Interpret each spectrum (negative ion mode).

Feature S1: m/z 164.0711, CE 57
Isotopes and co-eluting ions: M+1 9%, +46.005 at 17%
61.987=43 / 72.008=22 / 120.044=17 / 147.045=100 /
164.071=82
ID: Assigned ions: 147.045 C9H7O2-, 72.008 C2H2NO2-. The ion is C9H10NO2-. Likely class: Carboxylic acids and derivatives. May be an in-source fragment. Eluted at 38 s.

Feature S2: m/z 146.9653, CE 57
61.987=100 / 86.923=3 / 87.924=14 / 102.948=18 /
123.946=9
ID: No annotation. Eluted at 38 s.

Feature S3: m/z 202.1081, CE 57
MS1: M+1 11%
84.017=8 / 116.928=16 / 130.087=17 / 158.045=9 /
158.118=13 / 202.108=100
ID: C9H16NO4-; most likely C9H17NO4 as [M-H]-. No structure assigned. Likely class: Carboxylic acids and derivatives. Eluted at 40 s.

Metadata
Instrument: Thermo Q Exactive HF hybrid Orbitrap
Sample: medium: Brain Heart Infusion; dose: 20 µM; material: bacterial growth medium; run type: medium control; treatment: Venlafaxinehydrochloride; chromatography: HILIC; ACQUITY UPLC BEH Amide (150 x 2.1mm,1.7um)
Data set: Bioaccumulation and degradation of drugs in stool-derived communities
